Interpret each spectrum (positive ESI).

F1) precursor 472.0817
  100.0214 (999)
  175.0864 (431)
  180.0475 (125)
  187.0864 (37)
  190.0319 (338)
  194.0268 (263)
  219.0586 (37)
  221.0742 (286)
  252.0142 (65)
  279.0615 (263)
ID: Unassigned. Observed at 328 s.

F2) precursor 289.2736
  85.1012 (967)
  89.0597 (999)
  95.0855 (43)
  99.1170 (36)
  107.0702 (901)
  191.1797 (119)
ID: Likely formula C17H36O3 ([M+H]+, ion C17H37O3+). Estimated probability 0.98. Observed at 331 s.
Structure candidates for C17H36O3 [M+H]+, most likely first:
  10% 2-(2-tridecoxyethoxy)ethanol, CCCCCCCCCCCCCOCCOCCO
  90% none of these

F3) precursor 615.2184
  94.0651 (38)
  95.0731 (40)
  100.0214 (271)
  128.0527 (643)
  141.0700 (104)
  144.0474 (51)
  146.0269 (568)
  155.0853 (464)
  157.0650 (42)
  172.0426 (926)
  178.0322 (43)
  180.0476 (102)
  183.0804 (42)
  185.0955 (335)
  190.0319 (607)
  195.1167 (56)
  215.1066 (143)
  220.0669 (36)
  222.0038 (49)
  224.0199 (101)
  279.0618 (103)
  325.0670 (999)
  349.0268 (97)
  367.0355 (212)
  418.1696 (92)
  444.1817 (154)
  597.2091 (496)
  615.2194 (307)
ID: C31H36FN2O8S+ fits the precursor and fragments; [M+H]+ of C31H35FN2O8S. Structure not assigned. Observed at 318 s.

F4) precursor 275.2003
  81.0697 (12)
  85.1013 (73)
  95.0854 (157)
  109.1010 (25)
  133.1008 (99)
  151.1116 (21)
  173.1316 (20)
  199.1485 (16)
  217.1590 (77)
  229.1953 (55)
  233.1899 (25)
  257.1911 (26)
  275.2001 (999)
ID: Ion formula C18H27O2+; adduct and structure open. Estimated probability 0.99. Observed at 319 s.

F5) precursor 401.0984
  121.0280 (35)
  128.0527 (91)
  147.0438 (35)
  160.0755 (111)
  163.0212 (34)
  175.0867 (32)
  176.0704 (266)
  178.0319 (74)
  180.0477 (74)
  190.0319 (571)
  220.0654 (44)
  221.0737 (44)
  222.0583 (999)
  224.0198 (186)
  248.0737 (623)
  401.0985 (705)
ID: Main product ions: 248.0737 C13H14NO2S+, 222.0583 C11H12NO2S+, 190.0319 C10H8NOS+. Likely formula C20H20N2O3S2 ([M+H]+, ion C20H21N2O3S2+). Estimated probability 0.93. Observed at 322 s.

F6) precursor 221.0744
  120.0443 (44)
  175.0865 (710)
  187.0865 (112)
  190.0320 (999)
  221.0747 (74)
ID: Assigned ions: 190.0320 C10H8NOS+, 187.0865 C11H11N2O+, 175.0865 C10H11N2O+, 120.0443 C7H6NO+. Ion formula C11H13N2OS+; adduct and structure open. Estimated probability 0.99. Co-elutes with F1, which gives this ion as a fragment: possibly formed in the source. Observed at 325 s.

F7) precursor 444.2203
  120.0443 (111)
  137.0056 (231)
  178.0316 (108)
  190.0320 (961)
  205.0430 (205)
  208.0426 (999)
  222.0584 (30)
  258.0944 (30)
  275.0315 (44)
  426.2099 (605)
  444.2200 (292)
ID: Peaks explained: 426.2099 C25H32NO3S+, 208.0426 C10H10NO2S+, 190.0320 C10H8NOS+. Likely formula C25H33NO4S ([M+H]+, ion C25H34NO4S+). Estimated probability 0.95. Observed at 328 s.

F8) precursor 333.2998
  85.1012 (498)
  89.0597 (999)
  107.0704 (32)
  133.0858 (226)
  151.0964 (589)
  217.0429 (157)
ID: Peaks explained: 151.0964 C6H15O4+, 85.1012 C6H13+. Ion formula C19H41O4+; adduct and structure open. Likely class: Organooxygen compounds. Estimated probability 1.00. Observed at 329 s.

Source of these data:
Sample origin: Pseudomonas
Mass spectrometer: Q Exactive
This injection: fraction: 7
Title: Fractions Pseudomonas
Accession: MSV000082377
